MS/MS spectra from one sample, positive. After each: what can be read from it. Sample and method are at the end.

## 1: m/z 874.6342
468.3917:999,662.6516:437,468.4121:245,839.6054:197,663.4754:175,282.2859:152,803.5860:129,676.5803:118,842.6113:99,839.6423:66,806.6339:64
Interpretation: Not annotated. It comes off at 10.2 min.

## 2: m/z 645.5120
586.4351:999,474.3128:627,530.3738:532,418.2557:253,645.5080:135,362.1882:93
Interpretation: Not annotated. It comes off at 10.5 min.

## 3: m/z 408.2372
133.0639:999 <C9H9O+>,181.0839:483,107.0495:465 <C7H7O+>,147.0809:368 <C10H11O+>,105.0685:225 <C8H9+>,149.0221:223 <C8H5O3+>,163.0746:124 <C10H11O2+>,355.2970:92,91.0616:87,80.0510:82,119.0853:80 <C9H11+>,268.1853:80,165.0924:79 <C10H13O2+>,121.0638:67 <C8H9O+>,145.0658:51 <C10H9O+>,83.0868:45 <C6H11+>,69.0737:41,67.0543:40 <C5H7+>,60.0807:38,171.1134:32,73.0298:31,93.0714:24,77.0398:22,269.1866:20
Interpretation: C22H34NO6+; most likely C22H30O6 as [M+NH4]+. No structure assigned. It comes off at 10.3 min.

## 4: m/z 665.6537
647.6409:999 <C42H83N2O2+>,665.6512:413 <precursor>,383.3961:274,381.3834:228 <C24H49N2O+>,384.3255:122,401.3528:84,366.3759:55 <C24H48NO+>,100.1116:53 <C6H14N+>,536.5014:40 <C34H66NO3+>,364.3634:22
Interpretation: C42H85N2O3+; most likely C42H84N2O3 as [M+H]+. No structure assigned. Class: Fatty Acyls. It comes off at 10.3 min.
Chance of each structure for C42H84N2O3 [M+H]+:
  CCCCCCCCCCCCCCCCCC(=O)NCCCCCCNC(=O)CCCCCCCCCCC(O)CCCCCC (in silico) 16%
  CCCCCCCCCCCCCCCCCC(=O)NCCCCCCNC(=O)CC(O)CCCCCCCCCCCCCCC (in silico) 4%
  not listed 80%

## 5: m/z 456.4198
397.3480:999 <C28H45O+>,121.0648:869 <C8H9O+>,60.0832:309,263.2786:157,243.1754:151 <C17H23O+>,81.0719:131,109.1009:93 <C8H13+>,147.0829:92,178.1494:74,161.0993:70,95.0865:67 <C7H11+>,125.1333:62 <C9H17+>,91.0551:59 <C7H7+>,111.1186:58 <C8H15+>,193.1978:58,69.0740:57,107.0474:57,173.0930:55,97.1047:54,77.0457:48,121.1011:46 <C9H13+>,257.1928:44 <C18H25O+>,85.1030:38,135.0804:32,123.1164:31,123.1258:31,83.0857:25,215.1437:20
Interpretation: Ion formula C31H54NO+; adduct and structure open. It comes off at 10.2 min.

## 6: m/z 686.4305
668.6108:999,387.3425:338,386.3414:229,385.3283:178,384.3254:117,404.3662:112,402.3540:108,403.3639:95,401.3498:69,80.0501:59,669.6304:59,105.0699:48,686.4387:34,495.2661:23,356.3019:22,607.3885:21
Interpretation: Unknown. It comes off at 10.4 min.

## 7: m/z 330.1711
133.0646:999 <C9H9O+>,105.0701:992,163.0748:739 <C10H11O2+>,107.0493:677 <C7H7O+>,91.0541:357 <C7H7+>,189.0904:310 <C12H13O2+>,121.0652:305 <C8H9O+>,159.0819:198 <C11H11O+>,145.0650:172 <C10H9O+>,115.0544:155 <C9H7+>,177.0922:153,103.0544:126 <C8H7+>,147.0796:122 <C10H11O+>,131.0865:116,79.0555:115 <C6H7+>,131.0487:111,77.0409:101,129.0690:96 <C10H9+>,171.0789:84,117.0700:68 <C9H9+>,143.0821:65,181.0608:60,55.0208:60,231.0776:58,121.0311:53,119.0496:48,207.1014:46,141.0688:43 <C11H9+>,221.1037:42,161.0983:41,210.0740:41,119.0879:40,235.0785:37,57.0359:37,144.0580:36,223.0798:36
Interpretation: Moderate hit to 2,2`-{Methylenebis[(4,1-phenylene)oxymethylene]}bis(oxirane), c1cc(OCC2CO2)ccc1Cc1ccc(OCC2CO2)cc1; C19H20O4 as [M+NH4]+. The formula is firmer than the structure. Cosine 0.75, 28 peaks. It comes off at 10.3 min.

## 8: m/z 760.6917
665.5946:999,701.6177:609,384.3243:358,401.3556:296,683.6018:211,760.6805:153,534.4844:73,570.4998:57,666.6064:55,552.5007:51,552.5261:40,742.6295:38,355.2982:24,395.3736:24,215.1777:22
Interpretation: Not annotated. It comes off at 10.3 min.

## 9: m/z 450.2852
133.0651:999 <C9H9O+>,181.0865:499 <C10H13O3+>,147.0809:485 <C10H11O+>,107.0497:222 <C7H7O+>,163.0748:163 <C10H11O2+>,105.0698:153 <C8H9+>,145.0675:119,121.0644:117 <C8H9O+>,391.2098:116 <C22H31O6+>,119.0872:115 <C9H11+>,165.0957:108,433.2682:99,135.0819:87 <C9H11O+>,349.1629:55 <C19H25O6+>,117.0928:51 <C6H13O2+>,223.1389:49,91.0556:45 <C7H7+>,186.1304:40,149.0924:36,223.1291:33,171.1050:29,149.0243:27,80.0488:26,60.0854:26
Interpretation: C25H40NO6+; most likely C25H36O6 as [M+NH4]+. No structure assigned. It comes off at 10.3 min.

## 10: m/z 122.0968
122.0973:999 <precursor>,79.0558:356 <C6H7+>,77.0404:284,106.0667:225 <C7H8N+>,107.0741:135,53.0409:66,120.0844:52,65.0402:39 <C5H5+>,80.0508:37 <C5H6N+>,94.0676:33,81.0703:32 <C6H9+>,66.0479:31,92.0521:28,51.0259:23,78.0343:23 <C5H4N+>,93.0622:17,91.0554:12,78.0464:12,41.0424:12,103.0532:11,81.0598:11,68.0529:10,89.0382:9
Interpretation: C8H12N+; most likely C8H11N as [M+H]+. No structure assigned. Class: Pyridines and derivatives. It comes off at 10.3 min.
Chance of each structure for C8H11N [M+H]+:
  2,4,6-Trimethylpyridine, Cc1cc(C)nc(C)c1 28%
  2,3,6-trimethylpyridine, Cc1ccc(C)c(C)n1 6%
  2,3,5-Trimethylpyridine, Cc1cnc(C)c(C)c1 4%
  not listed 62%

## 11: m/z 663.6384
645.6242:999 <C42H81N2O2+>,381.3833:519 <C24H49N2O+>,663.6345:354 <precursor>,364.3567:135 <C24H46NO+>,100.1128:73 <C6H14N+>,646.6202:26
Interpretation: C42H83N2O3+; most likely C42H82N2O3 as [M+H]+. No structure assigned. Class: Fatty Acyls. It comes off at 10.1 min.
Chance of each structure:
  CCCCCCC(O)CCCCCCCCCCC(=O)NCCCCCCNC(=O)CCCCCCCCCCC(O)CCCCCC as [M+H-H2O]+ 6%
  CCCCCCCCC=CCCCCCCCC(=O)NCCCCCCNC(=O)CCCCCCCCCCC(O)CCCCCC as [M+H]+ (in silico) 6%
  not listed 88%

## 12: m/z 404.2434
163.0744:999 <C10H11O2+>,133.0652:695 <C9H9O+>,147.0799:647 <C10H11O+>,107.0497:570 <C7H7O+>,105.0705:433 <C8H9+>,263.1594:210,145.0663:188 <C10H9O+>,91.0557:182 <C7H7+>,121.0635:170 <C8H9O+>,135.0810:140 <C9H11O+>,369.2020:133,109.0663:108 <C7H9O+>,57.0717:105,106.0409:71,115.0525:56,237.1425:53,79.0539:46 <C6H7+>,75.0484:45,131.0528:40,57.0365:39,119.0834:37,60.0814:27
Interpretation: Ion formula C23H34NO5+; adduct and structure open. It comes off at 10.2 min.

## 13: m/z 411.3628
121.0643:999 <C8H9O+>,147.0803:215 <C10H11O+>,411.3591:151 <precursor>,161.0959:150 <C11H13O+>,95.0859:127 <C7H11+>,109.1014:107 <C8H13+>,135.0797:90 <C9H11O+>,81.0708:85 <C6H9+>,175.1106:62 <C12H15O+>,91.0550:59 <C7H7+>,69.0712:58 <C5H9+>,123.1167:57 <C9H15+>,97.1015:54 <C7H13+>,173.0957:50 <C12H13O+>,71.0864:46 <C5H11+>,77.0396:44 <C6H5+>,111.1160:44 <C8H15+>,159.0803:40,165.1632:38,85.1019:38,57.0715:34,137.1317:33,135.1155:33,93.0701:33,133.0645:32,83.0862:31,179.1798:28,257.1890:24,289.2873:23,151.1479:23,149.1310:22,201.1264:21,67.0558:21,215.1427:20
Interpretation: Ion formula C29H47O+; adduct and structure open. It comes off at 10.3 min.
Chance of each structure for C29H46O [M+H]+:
  stigmast-1,4-dien-3-one, CCC(CCC(C)C1CCC2C3CCC4=CC(=O)C=CC4(C)C3CCC12C)C(C)C 40%
  5DFB5B8A-B23B-476A-A16D-E3081D5A7195, CCC(CCC(C)C1CCC2C3CCC4=CC=CC(=O)C4(C)C3CCC12C)C(C)C 4%
  not listed 56%

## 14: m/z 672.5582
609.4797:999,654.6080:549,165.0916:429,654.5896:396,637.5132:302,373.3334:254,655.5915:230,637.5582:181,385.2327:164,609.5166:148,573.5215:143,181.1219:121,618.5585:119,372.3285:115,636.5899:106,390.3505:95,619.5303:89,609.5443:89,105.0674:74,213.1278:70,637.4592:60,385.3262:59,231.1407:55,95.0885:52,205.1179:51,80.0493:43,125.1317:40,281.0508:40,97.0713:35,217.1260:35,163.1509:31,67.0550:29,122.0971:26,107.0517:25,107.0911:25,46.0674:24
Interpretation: Not annotated. It comes off at 10.2 min.

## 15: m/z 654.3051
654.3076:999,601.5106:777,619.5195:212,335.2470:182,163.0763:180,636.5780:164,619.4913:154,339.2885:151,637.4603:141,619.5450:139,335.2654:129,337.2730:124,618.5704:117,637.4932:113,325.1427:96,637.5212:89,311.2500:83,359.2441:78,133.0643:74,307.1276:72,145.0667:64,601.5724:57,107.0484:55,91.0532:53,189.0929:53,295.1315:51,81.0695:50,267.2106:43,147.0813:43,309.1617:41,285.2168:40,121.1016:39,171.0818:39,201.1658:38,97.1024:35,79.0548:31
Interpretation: Unassigned. It comes off at 10.3 min.

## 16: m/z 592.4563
395.3651:999 <C29H47+>,592.4597:966 <precursor>,574.4529:619 <C35H60NO5+>,83.0869:383 <C6H11+>,334.2495:317,277.2200:249,295.2271:249 <C18H31O3+>,255.2110:223 <C19H27+>,336.2955:220,334.2352:219,81.0736:202,352.2426:149,258.2379:144,352.2596:140,123.1190:116,69.0717:107,556.5024:106,215.1739:102,109.1022:83 <C8H13+>,335.2421:73 <C17H35O6+>,55.0547:67 <C4H7+>,163.1490:64 <C12H19+>,311.2767:62 <C23H35+>,177.1650:53 <C13H21+>,139.1459:53,97.1018:49 <C7H13+>,124.0068:44,57.0772:38,147.1199:36,145.0526:36,297.2513:34,175.1461:26,173.1350:26,41.0446:26,161.1293:25
Interpretation: Ion formula C35H62NO6+; adduct and structure open. Class: Steroids and steroid derivatives. It comes off at 10.1 min.

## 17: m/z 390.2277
133.0655:999 <C9H9O+>,107.0499:427 <C7H7O+>,105.0702:349 <C8H9+>,147.0809:335 <C10H11O+>,163.0764:318 <C10H11O2+>,373.1833:282,173.0805:198 <C8H13O4+>,121.0653:183 <C8H9O+>,181.0854:181 <C10H13O3+>,145.0649:120 <C10H9O+>,91.0552:103 <C7H7+>,119.0865:83 <C9H11+>,135.0820:75 <C9H11O+>,155.0715:60 <C8H11O3+>,165.0907:57 <C10H13O2+>,207.1038:53 <C12H15O3+>,111.0449:50 <C6H7O2+>,159.0803:48 <C11H11O+>,131.0506:46 <C9H7O+>,79.0556:41 <C6H7+>,129.0690:35,77.0395:29,115.0557:28,109.0669:28,83.0505:27,223.1314:26,357.0690:26,75.0462:25,239.1064:25,171.0819:24,117.0699:24,119.0498:23,117.0920:22,210.0653:22,175.1174:21,211.0778:21
Interpretation: Ion formula C22H32NO5+; adduct and structure open. It comes off at 10.3 min.

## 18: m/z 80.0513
80.0500:999 <precursor>,53.0401:292 <C4H5+>,78.0346:108,51.0250:107,50.0174:50,52.0325:15,49.0084:11,65.0026:10
Interpretation: Ion formula C5H6N+; adduct and structure open. Class: Pyridines and derivatives. It comes off at 10.3 min.

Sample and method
Source given for the study: unidentified soil organisms
Instrument: TripleTOF 5600
Method: positive mode, TripleTOF 5600
Material: soil
Project: Nitrogen deposition soil samples
